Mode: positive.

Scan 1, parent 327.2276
53.0396 2,
63.0063 2,
64.0144 2,
93.0698 4,
98.9842 6,
111.0445 3,
121.1013 15 = C9H13+,
123.1166 4,
134.0966 11 = C9H12N+,
148.1122 6 = C10H14N+,
149.0962 12 = C10H13O+,
166.1227 12 = C10H16NO+,
167.1066 11 = C10H15O2+,
176.1070 22 = C11H14NO+,
177.1105 4,
178.1089 3,
194.1180 100 = C11H16NO2+,
195.1217 8,
196.9022 3,
212.1283 20 = C11H18NO3+,
213.1322 4,
223.1697 3,
224.8326 3,
240.1047 3,
250.1797 3,
264.0954 2,
264.8731 3,
268.1906 21 = C15H26NO3+,
269.1941 3,
303.3778 3
-> Ion C17H31N2O4+, likely [M+NH4]+ of C17H27NO4; structure open. Elutes at 316 s.

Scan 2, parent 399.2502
55.0547 37 = C4H7+,
56.0580 3,
57.0703 80 = C4H9+ from *CCCC,
58.0737 4,
59.0496 8 = C3H7O+,
71.0858 4 = C5H11+,
80.9480 2,
83.0856 28 = C6H11+,
84.0889 4,
91.8897 3,
98.9841 14 = H4O4P+,
101.0596 5 = C5H9O2+,
101.0961 38 = C6H13O+ from *CCOCCCC,
111.0439 3,
121.0648 3,
125.0001 8 = C2H6O4P+,
128.9536 8,
129.0547 6 = C6H9O3+,
143.0106 16 = C2H8O5P+,
145.8197 2,
147.0651 4,
199.0733 100 = C6H16O5P+,
200.0766 6,
221.2001 2,
243.0988 5 = C8H20O6P+,
247.0925 2,
271.1538 7,
280.9251 2,
299.1616 27 = C12H28O6P+ from *OP(=O)(OCCOCCCC)OCCOCCCC,
300.1646 5,
399.2523 3 = C18H40O7P+ precursor
-> Best structure, with high confidence: Tri(butoxyethyl)phosphate, CCCCOCCOP(=O)(OCCOCCCC)OCCOCCCC (C18H39O7P, [M+H]+). Likely class: Organic phosphoric acids and derivatives. Elutes at 333 s.
Structure candidates for C18H39O7P [M+H]+, most likely first: Tri(butoxyethyl)phosphate, CCCCOCCOP(=O)(OCCOCCCC)OCCOCCCC (95%); none of these (5%)

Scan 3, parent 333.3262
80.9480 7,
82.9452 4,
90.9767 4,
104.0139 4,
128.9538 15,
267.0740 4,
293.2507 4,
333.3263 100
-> No annotation. Elutes at 334 s.

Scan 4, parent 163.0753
81.0336 4,
83.0604 4,
89.0598 5,
91.9846 4,
100.0243 10,
105.0336 100 = C7H5O+,
106.0370 7,
113.9638 9,
134.0038 4,
146.0812 8,
151.0444 4,
163.0752 27 = C10H11O2+ precursor
-> Ion formula C10H11O2+; adduct and structure open. Elutes at 335 s.
Structure candidates for C10H10O2 [M+H]+, most likely first: Benzoylacetone, CC(=O)CC(=O)c1ccccc1 (41%); Allyl benzoate, C=CCOC(=O)c1ccccc1 (10%); none of these (49%)

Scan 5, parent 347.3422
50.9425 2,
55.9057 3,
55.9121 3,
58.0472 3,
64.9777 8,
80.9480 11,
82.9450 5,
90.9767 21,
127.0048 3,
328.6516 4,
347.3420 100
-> Not annotated. Elutes at 346 s.

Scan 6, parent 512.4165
89.0597 100 = C4H9O2+,
90.0631 4,
133.0862 61 = C6H13O3+,
134.0895 5,
177.1121 12 = C8H17O4+,
327.2013 23 = C14H31O8+,
328.2042 2
-> Ion C26H58NO8+, likely [M+NH4]+ of C26H54O8; structure open. Likely class: Organooxygen compounds. Elutes at 353 s.
Structure candidates for C26H54O8 [M+NH4]+, most likely first: Dodecylheptaglycol, CCCCCCCCCCCCOCCOCCOCCOCCOCCOCCOCCO (30%); CCCCCCCCCCC(C)OCCOCCOCCOCCOCCOCCOCCO (in silico) (5%); none of these (65%)

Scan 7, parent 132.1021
69.0701 2,
72.0810 3,
86.0965 100 = C5H12N+,
87.0998 5,
88.0043 27,
89.0020 15,
97.0096 16,
98.0073 7,
115.9642 13,
117.9596 6,
132.1024 2 = C6H14NO2+ precursor
-> Ion C6H14NO2+, likely [M+H]+ of C6H13NO2; structure open. Likely class: Carboxylic acids and derivatives. Elutes at 362 s.
Structure candidates for C6H13NO2 [M+H]+, most likely first: Leucine, CC(C)CC(N)C(=O)O (13%); Isoleucine, CCC(C)C(N)C(=O)O (6%); Norleucine, CCCCC(N)C(=O)O (4%); none of these (77%)

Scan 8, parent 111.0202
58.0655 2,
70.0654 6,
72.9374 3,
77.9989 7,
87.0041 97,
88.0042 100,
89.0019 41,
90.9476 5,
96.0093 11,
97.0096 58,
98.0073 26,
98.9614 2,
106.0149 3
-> Unknown. Elutes at 372 s.

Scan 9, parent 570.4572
87.0441 3,
89.0597 100 = C4H9O2+,
90.0630 4,
133.0861 58 = C6H13O3+,
134.0895 4,
177.1122 15 = C8H17O4+,
371.2276 16 = C16H35O9+,
372.2313 2
-> Ion C29H64NO9+, likely [M+NH4]+ of C29H60O9; structure open. Likely class: Organooxygen compounds. Elutes at 372 s.
Structure candidates for C29H60O9 [M+NH4]+, most likely first: CCCCCCCCCCCC(C)OCCOCCOCCOCCOCCOCCOCCOCCO (26%); CCCCCCCCCCCCCOCCOCCOCCOCCOCCOCCOCCOCCO (14%); CCCCCCCCCCC(CC)OCCOCCOCCOCCOCCOCCOCCOCCO (in silico) (4%); CCCCCCC(CCCCCC)OCCOCCOCCOCCOCCOCCOCCOCCO (in silico) (3%); none of these (53%)

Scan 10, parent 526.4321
87.0441 2,
89.0597 100,
90.0630 3,
133.0861 64,
134.0894 4,
177.1123 13,
239.1488 4,
327.2012 22 = C14H31O8+,
328.2046 3
-> Ion C27H60NO8+, likely [M+NH4]+ of C27H56O8; structure open. Likely class: Organooxygen compounds. Elutes at 373 s.
Structure candidates for C27H56O8 [M+NH4]+, most likely first: CCCCCCCCCCCCCOCCOCCOCCOCCOCCOCCOCCO (19%); CCCCCCCCCCCC(C)OCCOCCOCCOCCOCCOCCOCCO (in silico) (10%); none of these (71%)

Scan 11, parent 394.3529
57.0704 5 = C4H9+,
62.0814 2,
63.0963 2,
69.9576 3,
71.0858 4,
76.0589 2,
80.9480 3,
85.0648 4 = C5H9O+,
85.1011 3,
89.0597 100,
90.0631 6,
90.9768 3,
107.0702 6 = C4H11O3+,
133.0861 51,
150.0264 3,
151.0965 9 = C6H15O4+,
177.1127 4,
195.1231 96 = C8H19O5+,
196.1264 9,
201.7695 3,
209.0771 3,
232.2060 3,
244.9152 3,
384.3759 3
-> Ion C21H48NO5+, likely [M+NH4]+ of C21H44O5; structure open. Likely class: Organooxygen compounds. Elutes at 376 s.
Structure candidates for C21H44O5 [M+NH4]+, most likely first: 2-[2-[2-(2-tridecoxyethoxy)ethoxy]ethoxy]ethanol, CCCCCCCCCCCCCOCCOCCOCCOCCO (13%); 2-[2-[2-(2-tridecan-7-yloxyethoxy)ethoxy]ethoxy]ethanol, CCCCCCC(CCCCCC)OCCOCCOCCOCCO (6%); CCCCCCCCCCCC(C)OCCOCCOCCOCCO (in silico) (4%); none of these (77%)

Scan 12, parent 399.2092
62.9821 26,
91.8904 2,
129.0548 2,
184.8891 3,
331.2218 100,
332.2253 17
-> Not annotated. Elutes at 378 s.

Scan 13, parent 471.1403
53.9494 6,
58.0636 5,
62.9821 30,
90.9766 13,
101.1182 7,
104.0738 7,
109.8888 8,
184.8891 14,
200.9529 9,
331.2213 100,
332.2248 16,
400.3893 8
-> Not annotated. Elutes at 379 s.

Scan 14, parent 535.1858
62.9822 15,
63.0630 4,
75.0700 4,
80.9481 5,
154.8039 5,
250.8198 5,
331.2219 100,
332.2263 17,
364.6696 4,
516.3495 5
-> No annotation. Elutes at 379 s.

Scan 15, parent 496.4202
89.0597 100,
90.0630 3,
106.9517 2,
107.0704 2,
133.0862 52,
177.1121 10,
195.1233 3,
283.1749 37 = C12H27O7+,
284.1796 4,
456.7531 2
-> Ion C26H58NO7+, likely [M+NH4]+ of C26H54O7; structure open. Likely class: Organooxygen compounds. Elutes at 392 s.
Structure candidates for C26H54O7 [M+NH4]+, most likely first: 3,6,9,12,15,18-Hexaoxadotriacontan-1-ol, CCCCCCCCCCCCCCOCCOCCOCCOCCOCCOCCO (30%); CCCCCCCCCCCCC(C)OCCOCCOCCOCCOCCOCCO (in silico) (7%); none of these (63%)

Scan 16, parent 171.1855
58.0656 2,
72.0446 6,
72.0810 9 = C4H10N+,
83.0856 2,
86.0965 8 = C5H12N+,
89.0709 10,
100.1121 100 = C6H14N+,
101.1155 6,
128.1435 11 = C8H18N+,
130.0614 6,
131.0817 2,
149.9404 3,
171.1854 6 = C10H23N2+ precursor
-> Ion C10H23N2+, likely [M+H]+ of C10H22N2; structure open. Elutes at 396 s.

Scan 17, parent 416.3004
71.0859 2,
119.0857 12 = C9H11+,
120.0890 4,
125.0600 2,
132.9451 2,
153.0547 100 = C8H9O3+,
154.0578 11,
171.0652 21 = C8H11O4+,
172.8213 2,
227.1280 16 = C12H19O4+,
228.1311 3,
283.1903 5 = C16H27O4+,
400.2792 2
-> Ion formula C22H42NO6+; adduct and structure open. Likely class: Carboxylic acids and derivatives. Elutes at 400 s.

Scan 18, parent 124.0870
54.0343 1 = C3H4N+,
56.0499 1 = C3H6N+,
59.0608 1 = C2H7N2+,
68.0498 1 = C4H6N+,
81.0448 4 = C4H5N2+,
82.0527 4,
82.0652 1 = C5H8N+,
83.0605 11 = C4H7N2+,
84.0445 4,
96.0681 1,
97.0760 1 = C5H9N2+,
107.0604 3 = C6H7N2+,
109.0760 1,
124.0871 100 = C6H10N3+ precursor
-> Ion formula C6H10N3+; adduct and structure open. Elutes at 416 s.

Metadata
Sample origin: Bacteroides vulgatus
MS platform: Q Exactive
Study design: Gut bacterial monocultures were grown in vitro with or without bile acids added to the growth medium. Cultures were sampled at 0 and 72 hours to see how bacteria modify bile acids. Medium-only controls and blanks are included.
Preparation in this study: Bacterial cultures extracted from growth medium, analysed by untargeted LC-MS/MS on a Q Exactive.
Treatment: bile acids added
Strain: G000012825 | Phocaeicola vulgatus ATCC 8482
Material: bacterial culture
Time: 72 h
Data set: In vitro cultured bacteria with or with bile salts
Tags: Bile acids, Mono-culture
Accession: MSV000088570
